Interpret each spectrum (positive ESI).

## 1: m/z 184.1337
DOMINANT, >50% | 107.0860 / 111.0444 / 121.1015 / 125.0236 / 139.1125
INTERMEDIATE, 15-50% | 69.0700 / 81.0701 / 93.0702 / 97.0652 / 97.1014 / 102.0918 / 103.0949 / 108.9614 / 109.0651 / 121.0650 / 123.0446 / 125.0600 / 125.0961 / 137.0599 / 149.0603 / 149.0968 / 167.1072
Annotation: Likely formula C10H14O2 ([M+NH4]+, ion C10H18NO2+). Estimated probability 0.98. It comes off at 10.4 min.
Fragment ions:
- m/z 69.0700 C5H9+
- m/z 81.0701 C6H9+
- m/z 93.0702 C7H9+
- m/z 97.0652 C6H9O+
- m/z 97.1014 C7H13+
- m/z 107.0860 C8H11+
- m/z 109.0651 C7H9O+
- m/z 111.0444 C6H7O2+
- m/z 121.0650 C8H9O+
- m/z 121.1015 C9H13+
- m/z 125.0600 C7H9O2+
- m/z 125.0961 C8H13O+
- m/z 139.1125 C9H15O+
- m/z 149.0968 C10H13O+
- m/z 167.1072 C10H15O2+

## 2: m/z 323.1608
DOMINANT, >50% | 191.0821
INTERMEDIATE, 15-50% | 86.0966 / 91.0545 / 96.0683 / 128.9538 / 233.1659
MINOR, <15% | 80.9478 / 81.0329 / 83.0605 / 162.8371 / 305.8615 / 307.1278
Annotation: Likely formula C16H22N2O5 ([M+H]+, ion C16H23N2O5+). Estimated probability 0.94. It comes off at 10.4 min.
Fragment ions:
- m/z 81.0329 C5H5O+
- m/z 83.0605 C4H7N2+
- m/z 86.0966 C5H12N+
- m/z 91.0545 C7H7+
- m/z 191.0821 C10H11N2O2+
- m/z 233.1659 C14H21N2O+

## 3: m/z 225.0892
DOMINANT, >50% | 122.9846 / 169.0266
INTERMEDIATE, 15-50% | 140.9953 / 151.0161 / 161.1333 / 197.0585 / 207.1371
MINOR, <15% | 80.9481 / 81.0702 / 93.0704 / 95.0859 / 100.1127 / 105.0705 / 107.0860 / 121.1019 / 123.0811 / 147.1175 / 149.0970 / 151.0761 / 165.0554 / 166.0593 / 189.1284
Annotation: Likely formula C8H17O5P ([M+H]+, ion C8H18O5P+). Likely class: Organic phosphonic acids and derivatives. Estimated probability 0.94. It comes off at 12.0 min.
Fragment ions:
- m/z 81.0702 C6H9+
- m/z 93.0704 C7H9+
- m/z 95.0859 C7H11+
- m/z 105.0705 C8H9+
- m/z 107.0860 C8H11+
- m/z 122.9846 C2H4O4P+
- m/z 123.0811 C8H11O+
- m/z 140.9953 C2H6O5P+
- m/z 151.0161 C4H8O4P+
- m/z 169.0266 C4H10O5P+
- m/z 197.0585 C6H14O5P+
Chance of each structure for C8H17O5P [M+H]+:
- 23% Triethyl phosphonoacetate, CCOC(=O)CP(=O)(OCC)OCC
- 77% not listed

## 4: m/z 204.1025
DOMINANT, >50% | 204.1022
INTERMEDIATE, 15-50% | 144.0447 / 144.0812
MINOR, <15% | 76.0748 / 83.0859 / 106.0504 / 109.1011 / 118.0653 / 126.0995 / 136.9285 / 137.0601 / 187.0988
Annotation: Composition C12H14NO2+; not identified further. Estimated probability 0.96. It comes off at 12.9 min.
Fragment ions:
- m/z 83.0859 C6H11+
- m/z 118.0653 C8H8N+
- m/z 137.0601 C8H9O2+
- m/z 144.0447 C9H6NO+
- m/z 144.0812 C10H10N+
- m/z 187.0988 C12H13NO+•
- m/z 204.1022 C12H14NO2+ precursor

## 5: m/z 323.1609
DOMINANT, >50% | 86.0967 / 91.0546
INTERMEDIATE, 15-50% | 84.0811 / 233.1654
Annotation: Likely formula C16H22N2O5 ([M+H]+, ion C16H23N2O5+). Estimated probability 0.81. It comes off at 13.0 min.
Fragment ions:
- m/z 84.0811 C5H10N+
- m/z 86.0967 C5H12N+
- m/z 91.0546 C7H7+
- m/z 233.1654 C14H21N2O+

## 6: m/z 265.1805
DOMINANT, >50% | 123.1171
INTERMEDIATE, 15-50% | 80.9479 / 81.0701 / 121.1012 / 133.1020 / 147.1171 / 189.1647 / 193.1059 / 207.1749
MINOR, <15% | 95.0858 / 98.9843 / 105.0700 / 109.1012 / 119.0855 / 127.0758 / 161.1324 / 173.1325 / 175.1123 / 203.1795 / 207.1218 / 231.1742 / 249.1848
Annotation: Composition C16H25O3+; not identified further. Estimated probability 0.99. It comes off at 13.7 min.
Fragment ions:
- m/z 81.0701 C6H9+
- m/z 95.0858 C7H11+
- m/z 105.0700 C8H9+
- m/z 109.1012 C8H13+
- m/z 119.0855 C9H11+
- m/z 121.1012 C9H13+
- m/z 123.1171 C9H15+
- m/z 127.0758 C7H11O2+
- m/z 133.1020 C10H13+
- m/z 147.1171 C11H15+
- m/z 161.1324 C12H17+
- m/z 173.1325 C13H17+
- m/z 175.1123 C12H15O+
- m/z 189.1647 C14H21+
- m/z 203.1795 C15H23+
- m/z 207.1749 C14H23O+

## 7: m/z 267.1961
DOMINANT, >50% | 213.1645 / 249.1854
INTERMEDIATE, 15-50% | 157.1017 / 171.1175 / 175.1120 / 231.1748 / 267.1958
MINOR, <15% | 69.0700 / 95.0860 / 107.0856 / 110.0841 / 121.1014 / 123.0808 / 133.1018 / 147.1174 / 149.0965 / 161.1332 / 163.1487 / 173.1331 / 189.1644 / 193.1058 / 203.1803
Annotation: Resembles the [M+H-H2O]+ spectrum of aphidicolin (CC1(CO)C(O)CCC2(C)C1CCC1CC3CC12CCC3(O)CO, m/z 321.2424); the precursor differs by -C4H6. 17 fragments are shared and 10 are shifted. Ion formula C16H27O3+. The formula is firmer than the structure. It comes off at 14.1 min.
Fragment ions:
- m/z 69.0700 C5H9+
- m/z 95.0860 C7H11+
- m/z 107.0856 C8H11+
- m/z 121.1014 C9H13+
- m/z 133.1018 C10H13+
- m/z 147.1174 C11H15+
- m/z 149.0965 C10H13O+
- m/z 161.1332 C12H17+
- m/z 171.1175 C13H15+
- m/z 173.1331 C13H17+
- m/z 203.1803 C15H23+
- m/z 213.1645 C16H21+
- m/z 231.1748 C16H23O+
- m/z 249.1854 C16H25O2+
- m/z 267.1958 C16H27O3+ precursor

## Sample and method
Mass spectrometer: Q Exactive
Preparation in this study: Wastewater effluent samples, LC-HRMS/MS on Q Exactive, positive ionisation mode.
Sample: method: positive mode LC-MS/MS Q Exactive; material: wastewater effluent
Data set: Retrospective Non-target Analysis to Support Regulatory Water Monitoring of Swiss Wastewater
Tags: wastewater, wastewater effluent
Repository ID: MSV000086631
